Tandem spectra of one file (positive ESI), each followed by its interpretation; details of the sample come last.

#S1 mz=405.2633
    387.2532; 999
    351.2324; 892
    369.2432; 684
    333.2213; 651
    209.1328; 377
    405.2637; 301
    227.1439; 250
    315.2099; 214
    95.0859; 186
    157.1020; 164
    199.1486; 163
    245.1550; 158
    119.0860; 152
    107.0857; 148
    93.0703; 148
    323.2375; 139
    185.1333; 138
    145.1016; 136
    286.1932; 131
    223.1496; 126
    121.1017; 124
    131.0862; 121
C24H37O5+; most likely C24H36O5 as [M+H]+. No structure assigned. Class: Steroids and steroid derivatives. Estimated probability 0.84. RT 241 s.
Peak assignments: 93.0703 C7H9+ | 95.0859 C7H11+ | 107.0857 C8H11+ | 119.0860 C9H11+ | 121.1017 C9H13+ | 131.0862 C10H11+ | 145.1016 C11H13+ | 157.1020 C12H13+ | 185.1333 C14H17+ | 199.1486 C15H19+ | 209.1328 C16H17+ loss of C8H20O5 | 227.1439 C16H19O+ loss of C8H18O4 | 286.1932 C19H26O2+• | 315.2099 C24H27+ loss of H10O5 | 323.2375 C23H31O+ loss of CH6O4 | 333.2213 C24H29O+ loss of H8O4 | 351.2324 C24H31O2+ loss of 3 H2O | 369.2432 C24H33O3+ loss of 2 H2O | 387.2532 C24H35O4+ loss of H2O | 405.2637 C24H37O5+ (precursor)
Candidates for C24H36O5 [M+H]+, with the chance of each: 12alpha-hydroxy-3,7-diketocholanic acid, CC(CCC(=O)O)C1CCC2C3C(=O)CC4CC(=O)CCC4(C)C3CC(O)C12C, p=0.15 | 3alpha,12alpha-Dihydroxy-6-oxo-5beta-chol-7-en-24-oic Acid, CC(CCC(=O)O)C1CCC2C3=CC(=O)C4CC(O)CCC4(C)C3CC(O)C21C, p=0.09 | 6,7-diketolithocholic acid, CC(CCC(=O)O)C1CCC2C3C(=O)C(=O)C4CC(O)CCC4(C)C3CCC12C, p=0.04 | 3alpha-Hydroxy-1,7-dioxo-5beta-cholan-24-oic Acid, CC(CCC(=O)O)C1CCC2C3C(=O)CC4CC(O)CC(=O)C4(C)C3CCC12C, p=0.04 | 2beta,3beta-Dihydroxy-6-oxo-5alpha-chol-7-en-24-oic acid, CC(CCC(=O)O)C1CCC2C3=CC(=O)C4CC(O)C(O)CC4(C)C3CCC21C, p=0.03 | something else, p=0.65

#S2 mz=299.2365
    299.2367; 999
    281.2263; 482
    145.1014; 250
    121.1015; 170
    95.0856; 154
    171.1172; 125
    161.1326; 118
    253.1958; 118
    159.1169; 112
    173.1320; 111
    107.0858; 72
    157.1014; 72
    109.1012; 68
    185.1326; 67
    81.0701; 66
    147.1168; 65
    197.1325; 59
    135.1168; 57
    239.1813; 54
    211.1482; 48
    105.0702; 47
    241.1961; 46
Composition C21H31O+; not identified further. Class: Steroids and steroid derivatives. Estimated probability 1.00. RT 241 s.
Peak assignments: 81.0701 C6H9+ | 95.0856 C7H11+ | 105.0702 C8H9+ loss of C13H22O | 107.0858 C8H11+ loss of C13H20O | 109.1012 C8H13+ loss of C13H18O | 121.1015 C9H13+ loss of C12H18O | 135.1168 C10H15+ loss of C11H16O | 145.1014 C11H13+ loss of C10H18O | 147.1168 C11H15+ loss of C10H16O | 157.1014 C12H13+ loss of C9H18O | 159.1169 C12H15+ loss of C9H16O | 161.1326 C12H17+ loss of C9H14O | 171.1172 C13H15+ loss of C8H16O | 173.1320 C13H17+ loss of C8H14O | 185.1326 C14H17+ loss of C7H14O | 197.1325 C15H17+ loss of C6H14O | 211.1482 C16H19+ loss of C5H12O | 241.1961 C18H25+ loss of C3H6O | 253.1958 C19H25+ loss of C2H6O | 281.2263 C21H29+ loss of H2O | 299.2367 C21H31O+ (precursor)

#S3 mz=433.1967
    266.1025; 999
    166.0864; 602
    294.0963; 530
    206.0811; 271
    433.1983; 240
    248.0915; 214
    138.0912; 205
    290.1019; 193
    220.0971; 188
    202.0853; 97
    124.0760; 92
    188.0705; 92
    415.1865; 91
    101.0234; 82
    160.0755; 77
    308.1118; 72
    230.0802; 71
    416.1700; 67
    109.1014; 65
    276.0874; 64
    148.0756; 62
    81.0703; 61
Composition C22H29N2O7+; not identified further. Estimated probability 0.92. RT 243 s.
Peak assignments: 81.0703 C6H9+ | 101.0234 C4H5O3+ | 109.1014 C8H13+ | 124.0760 C7H10NO+ | 138.0912 C8H12NO+ | 148.0756 C9H10NO+ | 160.0755 C10H10NO+ | 166.0864 C9H12NO2+ | 188.0705 C11H10NO2+ | 206.0811 C11H12NO3+ | 220.0971 C12H14NO3+ | 248.0915 C13H14NO4+ loss of C9H15NO3 | 266.1025 C13H16NO5+ loss of C9H13NO2 | 276.0874 C14H14NO5+ loss of C8H15NO2 | 290.1019 C15H16NO5+ loss of C7H13NO2 | 294.0963 C14H16NO6+ loss of C8H13NO | 308.1118 C15H18NO6+ loss of C7H11NO | 415.1865 C22H27N2O6+ loss of H2O | 416.1700 C22H26NO7+ loss of NH3 | 433.1983 C22H29N2O7+ (precursor)

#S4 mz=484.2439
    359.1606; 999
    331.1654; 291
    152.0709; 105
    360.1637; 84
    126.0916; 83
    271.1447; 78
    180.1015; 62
Composition C26H34N3O6+; not identified further. Estimated probability 0.98. RT 244 s.
Peak assignments: 126.0916 C7H12NO+ | 152.0709 C8H10NO2+ | 180.1015 C10H14NO2+ | 271.1447 C16H19N2O2+ | 331.1654 C18H23N2O4+ loss of C8H11NO2 | 359.1606 C19H23N2O5+ loss of C7H11NO

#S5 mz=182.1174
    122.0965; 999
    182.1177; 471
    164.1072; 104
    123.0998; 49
Composition C10H16NO2+; not identified further. Estimated probability 1.00. RT 245 s.
Peak assignments: 122.0965 C8H12N+ loss of C2H4O2 | 164.1072 C10H14NO+ loss of H2O | 182.1177 C10H16NO2+ (precursor)

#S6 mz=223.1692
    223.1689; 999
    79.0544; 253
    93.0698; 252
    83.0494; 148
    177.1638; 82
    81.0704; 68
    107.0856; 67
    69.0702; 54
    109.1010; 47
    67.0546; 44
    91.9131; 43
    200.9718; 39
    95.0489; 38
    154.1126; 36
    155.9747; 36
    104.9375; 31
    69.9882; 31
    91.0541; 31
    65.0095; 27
Composition C14H23O2+; not identified further. Estimated probability 1.00. RT 246 s.
Peak assignments: 67.0546 C5H7+ loss of C9H16O2 | 69.0702 C5H9+ loss of C9H14O2 | 79.0544 C6H7+ loss of C8H16O2 | 81.0704 C6H9+ loss of C8H14O2 | 83.0494 C5H7O+ loss of C9H16O | 91.0541 C7H7+ loss of C7H16O2 | 93.0698 C7H9+ loss of C7H14O2 | 95.0489 C6H7O+ loss of C8H16O | 107.0856 C8H11+ loss of C6H12O2 | 109.1010 C8H13+ loss of C6H10O2 | 177.1638 C13H21+ loss of CH2O2 | 223.1689 C14H23O2+ (precursor)

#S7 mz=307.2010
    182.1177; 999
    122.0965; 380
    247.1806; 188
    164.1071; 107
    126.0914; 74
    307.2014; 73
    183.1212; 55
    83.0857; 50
Ion formula probably C17H27N2O3+. Estimated probability 0.51. RT 246 s.
Peak assignments: 83.0857 C6H11+ | 122.0965 C8H12N+ loss of C9H15NO3 | 126.0914 C7H12NO+ loss of C10H15NO2 | 164.1071 C10H14NO+ loss of C7H13NO2 | 182.1177 C10H16NO2+ loss of C7H11NO | 247.1806 C15H23N2O+ loss of C2H4O2 | 307.2014 C17H27N2O3+ (precursor)

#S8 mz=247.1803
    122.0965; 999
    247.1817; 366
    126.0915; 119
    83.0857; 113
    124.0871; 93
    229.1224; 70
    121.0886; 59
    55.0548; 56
Composition C15H23N2O+; not identified further. Estimated probability 0.98. RT 246 s.
Peak assignments: 55.0548 C4H7+ loss of C11H16N2O | 83.0857 C6H11+ loss of C9H12N2O | 122.0965 C8H12N+ loss of C7H11NO | 126.0915 C7H12NO+ loss of C8H11N | 247.1817 C15H23N2O+ (precursor)

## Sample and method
Source: Rattus norvegicus
MS platform: Q Exactive
Preparation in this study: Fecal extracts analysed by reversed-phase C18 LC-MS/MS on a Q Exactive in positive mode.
Setting: chronic disruption of rhythms
Material: feces
Treatment: prebiotic diet
Study: ONR Primary - Rat - fecal
MassIVE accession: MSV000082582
